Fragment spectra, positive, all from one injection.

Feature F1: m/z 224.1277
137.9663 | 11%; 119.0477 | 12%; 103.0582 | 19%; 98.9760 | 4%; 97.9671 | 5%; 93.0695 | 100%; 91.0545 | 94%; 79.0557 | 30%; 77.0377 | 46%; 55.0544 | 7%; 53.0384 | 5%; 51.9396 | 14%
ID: Composition C12H18NO3+; not identified further. Retention 8.7 min.
Fragment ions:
- 53.0384: C4H5+ (loss of C8H13NO3)
- 55.0544: C4H7+ (loss of C8H11NO3)
- 77.0377: C6H5+ (loss of C6H13NO3)
- 91.0545: C7H7+ (loss of C5H11NO3)
- 93.0695: C7H9+ (loss of C5H9NO3)
- 119.0477: C8H7O+ (loss of C4H11NO2)

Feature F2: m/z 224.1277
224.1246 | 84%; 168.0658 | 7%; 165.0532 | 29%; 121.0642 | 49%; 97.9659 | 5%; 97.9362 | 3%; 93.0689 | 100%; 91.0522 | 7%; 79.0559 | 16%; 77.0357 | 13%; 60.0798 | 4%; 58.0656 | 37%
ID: Level 3: C12H17NO3 | [M+H]+ | CC(C)(N)COC(=O)Cc1ccc(O)cc1 or isomer The spectrum does not separate it from COc1cccc(C(=O)OCC(C)(C)N)c1. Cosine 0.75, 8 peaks. Retention 8.7 min.
Fragment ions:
- 58.0656: C3H8N+ (loss of C9H10O3)
- 60.0798: C3H10N+ (loss of C9H8O3)
- 93.0689: C7H9+ (loss of C5H9NO3)
- 121.0642: C8H9O+ (loss of C4H9NO2)
- 165.0532: C9H9O3+ (loss of C3H9N)
- 224.1246: C12H18NO3+ (precursor)

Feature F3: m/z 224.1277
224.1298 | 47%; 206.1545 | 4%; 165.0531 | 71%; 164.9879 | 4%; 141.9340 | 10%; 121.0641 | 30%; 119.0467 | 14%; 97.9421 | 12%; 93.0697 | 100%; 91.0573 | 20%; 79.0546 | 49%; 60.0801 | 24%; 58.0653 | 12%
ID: Composition C12H18NO3+; not identified further. Retention 8.4 min.
Chance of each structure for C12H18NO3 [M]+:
- tyrosine betaine, C[N+](C)(C)C(Cc1ccc(O)cc1)C(=O)O (0.10)
- C[N+](C)(C)CC(OC(=O)O)c1ccccc1 (in silico) (0.05)
- other (0.85)
Fragment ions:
- 58.0653: C3H8N+ (loss of C9H10O3)
- 60.0801: C3H10N+ (loss of C9H8O3)
- 79.0546: C6H7+ (loss of C6H11NO3)
- 93.0697: C7H9+ (loss of C5H9NO3)
- 121.0641: C8H9O+ (loss of C4H9NO2)
- 165.0531: C9H9O3+ (loss of C3H9N)

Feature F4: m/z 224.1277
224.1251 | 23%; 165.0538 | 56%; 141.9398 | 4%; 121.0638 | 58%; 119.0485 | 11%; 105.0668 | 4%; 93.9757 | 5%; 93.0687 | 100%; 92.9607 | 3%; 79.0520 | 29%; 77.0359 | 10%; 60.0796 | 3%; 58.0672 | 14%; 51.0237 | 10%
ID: Composition C12H18NO3+; not identified further. Retention 8.5 min.
Chance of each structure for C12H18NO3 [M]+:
- tyrosine betaine, C[N+](C)(C)C(Cc1ccc(O)cc1)C(=O)O (0.10)
- C[N+](C)(C)CC(OC(=O)O)c1ccccc1 (in silico) (0.05)
- other (0.85)
Fragment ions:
- 93.0687: C7H9+ (loss of C5H9NO3)
- 119.0485: C8H7O+ (loss of C4H11NO2)
- 121.0638: C8H9O+ (loss of C4H9NO2)
- 165.0538: C9H9O3+ (loss of C3H9N)
- 224.1251: C12H18NO3+ (precursor)

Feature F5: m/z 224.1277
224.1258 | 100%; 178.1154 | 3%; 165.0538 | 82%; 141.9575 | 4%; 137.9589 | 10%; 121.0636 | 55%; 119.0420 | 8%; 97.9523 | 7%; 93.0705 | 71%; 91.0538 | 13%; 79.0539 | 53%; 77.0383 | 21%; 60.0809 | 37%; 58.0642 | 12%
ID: Composition C12H18NO3+; not identified further. Retention 8.2 min.
Chance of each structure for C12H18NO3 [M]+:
- tyrosine betaine, C[N+](C)(C)C(Cc1ccc(O)cc1)C(=O)O (0.10)
- C[N+](C)(C)CC(OC(=O)O)c1ccccc1 (in silico) (0.05)
- other (0.85)
Fragment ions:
- 58.0642: C3H8N+ (loss of C9H10O3)
- 60.0809: C3H10N+ (loss of C9H8O3)
- 77.0383: C6H5+ (loss of C6H13NO3)
- 79.0539: C6H7+ (loss of C6H11NO3)
- 91.0538: C7H7+ (loss of C5H11NO3)
- 121.0636: C8H9O+ (loss of C4H9NO2)
- 165.0538: C9H9O3+ (loss of C3H9N)
- 224.1258: C12H18NO3+ (precursor)

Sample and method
Mass spectrometer: 6530A Q-TOF LC/MS
Preparation in this study: Standards analysed by LC-MS/MS on an Agilent 6530A Q-TOF with collision energies of 10, 20 and 30 eV.
Run type: standard
Title: Schizokinen and its analogues - MS2 - molecular networking
Keywords: Schizokinen derivatives MS2
